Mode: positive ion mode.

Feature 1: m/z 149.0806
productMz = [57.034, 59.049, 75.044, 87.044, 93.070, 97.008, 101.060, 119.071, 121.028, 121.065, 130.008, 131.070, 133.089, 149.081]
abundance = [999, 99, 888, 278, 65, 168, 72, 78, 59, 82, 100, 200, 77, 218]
label = ["C3H5O+ (loss of C3H8O3)", "C3H7O+ (loss of C3H6O3)", "C3H7O2+ (loss of C3H6O2)", "C4H7O2+ (loss of C2H6O2)", "", "", "C5H9O2+ (loss of CH4O2)", "C5H11O3+ (loss of CH2O)", "", "", "", "C6H11O3+ (loss of H2O)", "", "C6H13O4+ (precursor)"]
Annotation: Composition C6H13O4+; not identified further. Confidence 0.99. tR 2.3 min.

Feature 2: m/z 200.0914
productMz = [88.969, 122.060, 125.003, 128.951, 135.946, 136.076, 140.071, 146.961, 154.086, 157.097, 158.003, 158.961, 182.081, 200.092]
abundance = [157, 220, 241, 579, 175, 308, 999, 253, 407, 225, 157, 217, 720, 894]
label = ["", "C7H8NO+ (loss of C2H6O3)", "", "", "", "C8H10NO+ (loss of CH2O2 + H2O)", "C7H10NO2+ (loss of C2H4O2)", "", "C8H12NO2+ (loss of CH2O2)", "", "", "", "C9H12NO3+ (loss of H2O)", "C9H14NO4+ (precursor)"]
Annotation: Composition C9H14NO4+; not identified further. Confidence 0.96. tR 2.3 min.

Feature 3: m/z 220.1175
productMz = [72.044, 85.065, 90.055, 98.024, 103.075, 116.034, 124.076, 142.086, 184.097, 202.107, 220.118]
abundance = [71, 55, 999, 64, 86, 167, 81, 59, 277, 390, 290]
label = ["C3H6NO+", "C5H9O+", "C3H8NO2+", "C4H4NO2+", "C5H11O2+ (piece *C(O)C(C)(C)CO)", "C4H6NO3+ (piece *C(=O)NCCC(=O)O)", "C7H10NO+ (loss of C2H8O4)", "C7H12NO2+ (loss of C2H6O3)", "C9H14NO3+ (loss of 2 H2O)", "C9H16NO4+ (loss of H2O)", "C9H18NO5+ (precursor)"]
Annotation: [M+H]+, C9H17NO5, CC(C)(CO)C(O)C(=O)NCCC(=O)O, pantothenic acid [level 2]. tR 2.4 min.

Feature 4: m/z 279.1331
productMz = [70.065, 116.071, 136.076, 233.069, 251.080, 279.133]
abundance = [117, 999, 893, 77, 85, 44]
label = ["C4H8N+ pyrrolinium (proline/pyrrolidine immonium)", "C5H10NO2+ (piece *N1CCCC1C(=O)O)", "C8H10NO+ tyrosine immonium", "", "", "C14H19N2O4+ (precursor)"]
Annotation: tyrosyl-proline, C14H18N2O4, [M+H]+, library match (level 2). SMILES NC(Cc1ccc(O)cc1)C(=O)N1CCCC1C(=O)O. tR 2.4 min.

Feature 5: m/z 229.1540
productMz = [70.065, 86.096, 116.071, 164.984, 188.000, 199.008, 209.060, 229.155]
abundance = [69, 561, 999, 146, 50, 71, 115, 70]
label = ["C4H8N+", "C5H12N+", "C5H10NO2+", "", "", "", "", "C11H21N2O3+ (precursor)"]
Annotation: Likely formula C11H20N2O3 ([M+H]+, ion C11H21N2O3+). Confidence 0.99. tR 2.6 min.
Chance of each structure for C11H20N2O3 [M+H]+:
  Leucylproline, CC(C)CC(N)C(=O)N1CCCC1C(=O)O 0.18
  H-Ile-Pro-OH, CCC(C)C(N)C(=O)N1CCCC1C(=O)O 0.12
  not listed 0.70

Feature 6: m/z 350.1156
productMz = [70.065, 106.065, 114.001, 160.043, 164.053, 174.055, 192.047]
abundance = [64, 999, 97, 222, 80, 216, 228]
label = ["C4H8N+", "C7H8N+ (piece *C(N)c1ccccc1)", "C4H4NOS+", "C6H10NO2S+", "C9H10NS+", "C10H8NO2+", "C10H10NOS+"]
Annotation: Putatively Ampicillin (C16H19N3O4S, [M+H]+): CC1(C)SC2C(N=C(O)C(N)c3ccccc3)C(=O)N2C1C(=O)O. tR 2.9 min.

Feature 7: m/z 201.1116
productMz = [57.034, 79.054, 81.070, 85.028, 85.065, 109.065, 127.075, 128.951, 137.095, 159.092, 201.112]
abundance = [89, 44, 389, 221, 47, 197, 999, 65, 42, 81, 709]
label = ["C3H5O+", "C6H7+", "C6H9+", "C4H5O2+", "C5H9O+", "C7H9O+ (loss of C3H8O3)", "C7H11O2+ (loss of C3H6O2)", "", "C9H13O+ (loss of CH2O2 + H2O)", "", "C10H17O4+ (precursor)"]
Annotation: Composition C10H17O4+; not identified further. Confidence 0.99. tR 3.1 min.

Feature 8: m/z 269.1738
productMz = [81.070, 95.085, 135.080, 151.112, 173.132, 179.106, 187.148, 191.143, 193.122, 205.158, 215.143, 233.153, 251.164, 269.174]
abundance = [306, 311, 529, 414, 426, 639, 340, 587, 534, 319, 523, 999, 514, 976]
label = ["C6H9+", "C7H11+", "C9H11O+", "C10H15O+", "C13H17+ (loss of C2H8O4)", "C11H15O2+ (loss of C4H10O2)", "C14H19+ (loss of CH6O4)", "C13H19O+ (loss of C2H6O3)", "C12H17O2+ (loss of C3H8O2)", "C14H21O+ (loss of CH2O2 + H2O)", "C15H19O+ (loss of 3 H2O)", "C15H21O2+ (loss of 2 H2O)", "C15H23O3+ (loss of H2O)", "C15H25O4+ (precursor)"]
Annotation: Likely formula C15H24O4 ([M+H]+, ion C15H25O4+). Confidence 0.89. tR 3.1 min.
Chance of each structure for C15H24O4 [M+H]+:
  Deoxydihydro-artemisinin, CC1CCC2C(C)C(O)OC3OC4(C)CCC1C32O4 0.10
  CC1CCC2C(C)COC3OC4(C)CCC1C32OO4 0.03
  not listed 0.87

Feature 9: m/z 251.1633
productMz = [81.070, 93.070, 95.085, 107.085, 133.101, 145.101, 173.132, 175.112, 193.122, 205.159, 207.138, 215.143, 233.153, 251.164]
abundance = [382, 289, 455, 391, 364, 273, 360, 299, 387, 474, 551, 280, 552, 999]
label = ["C6H9+", "C7H9+", "C7H11+", "C8H11+", "C10H13+", "C11H13+", "C13H17+ (loss of C2H6O3)", "C12H15O+ (loss of C3H8O2)", "C12H17O2+ (loss of C3H6O)", "C14H21O+ (loss of CH2O2)", "C13H19O2+ (loss of C2H4O)", "C15H19O+ (loss of 2 H2O)", "C15H21O2+ (loss of H2O)", "C15H23O3+ (precursor)"]
Annotation: Composition C15H23O3+; not identified further. Confidence 1.00. Possibly an in-source product of scan 8. tR 3.1 min.

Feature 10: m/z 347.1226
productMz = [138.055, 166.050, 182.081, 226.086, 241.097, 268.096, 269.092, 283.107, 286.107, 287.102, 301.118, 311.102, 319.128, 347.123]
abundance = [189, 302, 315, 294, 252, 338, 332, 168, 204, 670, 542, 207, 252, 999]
label = ["C7H8NO2+", "C8H8NO3+", "C9H12NO3+", "C14H12NO2+", "C14H13N2O2+", "C16H14NO3+ (loss of CH5NO3)", "C15H13N2O3+ (loss of C2H6O3)", "C16H15N2O3+ (loss of CH2O2 + H2O)", "C16H16NO4+ (loss of CH3NO2)", "C15H15N2O4+ (loss of C2H4O2)", "C16H17N2O4+ (loss of CH2O2)", "C17H15N2O4+ (loss of 2 H2O)", "C16H19N2O5+ (loss of CO)", "C17H19N2O6+ (precursor)"]
Annotation: Likely formula C17H18N2O6 ([M+H]+, ion C17H19N2O6+). Confidence 0.81. tR 3.2 min.

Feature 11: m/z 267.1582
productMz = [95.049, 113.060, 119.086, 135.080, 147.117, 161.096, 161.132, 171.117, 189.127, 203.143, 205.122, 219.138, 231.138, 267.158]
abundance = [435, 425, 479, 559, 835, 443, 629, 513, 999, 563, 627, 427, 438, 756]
label = ["C6H7O+", "C6H9O2+", "C9H11+", "C9H11O+", "C11H15+", "C11H13O+", "C12H17+", "C13H15+ (loss of C2H8O4)", "C13H17O+ (loss of C2H6O3)", "C14H19O+ (loss of CH2O2 + H2O)", "C13H17O2+ (loss of C2H6O2)", "C14H19O2+ (loss of CH4O2)", "C15H19O2+ (loss of 2 H2O)", "C15H23O4+ (precursor)"]
Annotation: Likely formula C15H22O4 ([M+H]+, ion C15H23O4+). Confidence 0.90. tR 3.2 min.

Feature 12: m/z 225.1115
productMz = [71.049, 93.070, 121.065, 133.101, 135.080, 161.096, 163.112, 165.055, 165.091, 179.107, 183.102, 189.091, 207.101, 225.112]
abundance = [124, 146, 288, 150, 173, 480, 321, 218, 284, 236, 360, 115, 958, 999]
label = ["C4H7O+", "C7H9+", "C8H9O+", "C10H13+ (loss of C2H4O4)", "C9H11O+ (loss of C3H6O3)", "C11H13O+ (loss of CH2O2 + H2O)", "C11H15O+ (loss of CH2O3)", "C9H9O3+ (loss of C3H8O)", "C10H13O2+ (loss of C2H4O2)", "C11H15O2+ (loss of CH2O2)", "C10H15O3+ (loss of C2H2O)", "C12H13O2+ (loss of 2 H2O)", "C12H15O3+ (loss of H2O)", "C12H17O4+ (precursor)"]
Annotation: Composition C12H17O4+; not identified further. Confidence 1.00. tR 3.3 min.

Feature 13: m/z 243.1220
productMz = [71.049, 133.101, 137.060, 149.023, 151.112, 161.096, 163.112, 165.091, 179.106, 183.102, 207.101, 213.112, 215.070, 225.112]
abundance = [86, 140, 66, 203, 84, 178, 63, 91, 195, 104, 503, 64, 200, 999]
label = ["C4H7O+", "C10H13+", "C8H9O2+", "", "C10H15O+ (loss of C2H4O4)", "C11H13O+ (loss of CH6O4)", "C11H15O+ (loss of CH4O4)", "C10H13O2+ (loss of C2H6O3)", "C11H15O2+ (loss of CH2O2 + H2O)", "C10H15O3+ (loss of C2H4O2)", "C12H15O3+ (loss of 2 H2O)", "C11H17O4+ (loss of CH2O)", "", "C12H17O4+ (loss of H2O)"]
Annotation: Likely formula C12H18O5 ([M+H]+, ion C12H19O5+). Confidence 0.93. tR 3.3 min.
Chance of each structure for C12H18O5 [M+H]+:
  CCCCC1(O)OC(=O)C2=C1CCC(O)C2O 0.09
  CC1(C)C(=O)OC2CC3(CCC(CO)O3)OC21 0.05
  not listed 0.86

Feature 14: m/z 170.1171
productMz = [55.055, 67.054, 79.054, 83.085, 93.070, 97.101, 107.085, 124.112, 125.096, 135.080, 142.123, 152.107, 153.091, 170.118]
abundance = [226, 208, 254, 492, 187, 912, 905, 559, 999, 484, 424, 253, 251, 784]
label = ["C4H7+", "C5H7+", "C6H7+ (loss of C3H9NO2)", "C6H11+ (loss of C3H5NO2)", "C7H9+ (loss of C2H7NO2)", "C7H13+ (loss of C2H3NO2)", "C8H11+ (loss of CH5NO2)", "C8H14N+ (loss of CH2O2)", "C8H13O+ (loss of CH3NO)", "C9H11O+ (loss of H2O + NH3)", "C8H16NO+ (loss of CO)", "C9H14NO+ (loss of H2O)", "C9H13O2+ (loss of NH3)", "C9H16NO2+ (precursor)"]
Annotation: Composition C9H16NO2+; not identified further. Confidence 1.00. tR 3.3 min.

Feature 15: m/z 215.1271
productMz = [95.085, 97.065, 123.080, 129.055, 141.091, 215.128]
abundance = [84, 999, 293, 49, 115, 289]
label = ["C7H11+", "C6H9O+", "C8H11O+ (loss of C3H8O3)", "C6H9O3+ (loss of C5H10O)", "C8H13O2+ (loss of C3H6O2)", "C11H19O4+ (precursor)"]
Annotation: Likely formula C11H18O4 ([M+H]+, ion C11H19O4+). Confidence 0.73. tR 3.4 min.

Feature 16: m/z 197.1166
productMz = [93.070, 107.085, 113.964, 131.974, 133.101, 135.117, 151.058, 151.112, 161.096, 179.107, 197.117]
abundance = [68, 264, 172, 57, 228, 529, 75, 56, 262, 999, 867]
label = ["C7H9+", "C8H11+ (loss of C3H6O3)", "", "", "C10H13+ (loss of CH2O2 + H2O)", "C10H15+ (loss of CH2O3)", "", "C10H15O+ (loss of CH2O2)", "C11H13O+ (loss of 2 H2O)", "C11H15O2+ (loss of H2O)", "C11H17O3+ (precursor)"]
Annotation: Loliolide, C11H16O3, [M+H]+, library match (level 2). SMILES CC1(C)CC(O)CC2(C)OC(=O)C=C12. tR 3.7 min.

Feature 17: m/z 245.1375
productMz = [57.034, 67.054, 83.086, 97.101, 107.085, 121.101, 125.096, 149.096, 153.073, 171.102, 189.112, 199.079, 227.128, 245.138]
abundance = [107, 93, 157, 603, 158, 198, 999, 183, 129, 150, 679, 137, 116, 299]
label = ["C3H5O+", "C5H7+", "C6H11+", "C7H13+", "C8H11+", "C9H13+", "C8H13O+", "", "", "C9H15O3+ (loss of C3H6O2)", "C9H17O4+ (loss of C3H4O)", "", "", "C12H21O5+ (precursor)"]
Annotation: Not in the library, but it fragments like Diethyl 2-methyl-3-oxosuccinate (CCOC(=O)C(=O)C(C)C(=O)OCC) offset by +42.0470 = +C3H6. That gives C12H20O5 ([M+H]+). The scaffold is a hypothesis. tR 3.7 min.

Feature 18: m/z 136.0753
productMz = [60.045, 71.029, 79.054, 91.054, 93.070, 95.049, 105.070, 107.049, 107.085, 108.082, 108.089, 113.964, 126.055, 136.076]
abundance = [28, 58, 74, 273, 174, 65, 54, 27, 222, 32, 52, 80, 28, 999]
label = ["C2H6NO+ (loss of C6H4)", "", "C6H7+ (loss of C2H3NO)", "C7H7+ (loss of CH3NO)", "C7H9+ (loss of HNCO)", "C6H7O+ (loss of C2H3N)", "", "C7H7O+ (loss of CH3N)", "", "C7H10N+ (loss of CO)", "", "", "", "C8H10NO+ (precursor)"]
Annotation: Composition C8H10NO+; not identified further. Confidence 1.00. tR 3.7 min.

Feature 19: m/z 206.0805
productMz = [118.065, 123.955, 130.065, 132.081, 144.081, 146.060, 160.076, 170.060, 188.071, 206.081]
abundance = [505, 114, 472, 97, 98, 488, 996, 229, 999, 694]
label = ["C8H8N+ (piece *c1c[nH]c2ccccc12)", "", "C9H8N+ indolylmethyl (quinolinium)", "C9H10N+ (piece *Cc1c[nH]c2ccccc12)", "C10H10N+ (loss of CH2O3)", "C9H8NO+ (loss of C2H4O2)", "C10H10NO+ (loss of CH2O2)", "C11H8NO+ (loss of 2 H2O)", "C11H10NO2+ (loss of H2O)", "C11H12NO3+ (precursor)"]
Annotation: C11H11NO3, seen as [M+H]+. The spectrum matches Indolelactic acid, O=C(O)C(O)Cc1c[nH]c2ccccc12 (MSI level 2). tR 3.7 min.

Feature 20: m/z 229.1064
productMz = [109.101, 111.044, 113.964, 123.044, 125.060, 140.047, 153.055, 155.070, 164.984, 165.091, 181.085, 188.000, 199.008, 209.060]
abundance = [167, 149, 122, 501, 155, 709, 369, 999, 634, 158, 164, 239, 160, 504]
label = ["C8H13+", "C6H7O2+", "", "C7H7O2+", "C7H9O2+", "C7H8O3+•", "C8H9O3+ (loss of C3H8O2)", "C8H11O3+ (loss of C3H6O2)", "", "C10H13O2+ (loss of CH2O2 + H2O)", "C10H13O3+ (loss of CH4O2)", "", "", ""]
Annotation: Likely formula C11H16O5 ([M+H]+, ion C11H17O5+). Confidence 0.99. tR 3.7 min.
Chance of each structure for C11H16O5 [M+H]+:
  3-(2,6-dimethoxyphenoxy)propane-1,2-diol, COc1cccc(OC)c1OCC(O)CO 0.48
  3-(2,3-dimethoxyphenoxy)propane-1,2-diol, COc1cccc(OCC(O)CO)c1OC 0.05
  not listed 0.47

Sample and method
Sample origin: Ursus arctos
Mass spectrometer: Q Exactive
Study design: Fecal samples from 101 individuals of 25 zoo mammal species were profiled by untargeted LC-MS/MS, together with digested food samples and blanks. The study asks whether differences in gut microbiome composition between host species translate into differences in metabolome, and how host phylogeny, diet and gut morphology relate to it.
Method: LC-MS/MS, Q Exactive, DDA
Extract: 50% methanol
Material: feces
Title: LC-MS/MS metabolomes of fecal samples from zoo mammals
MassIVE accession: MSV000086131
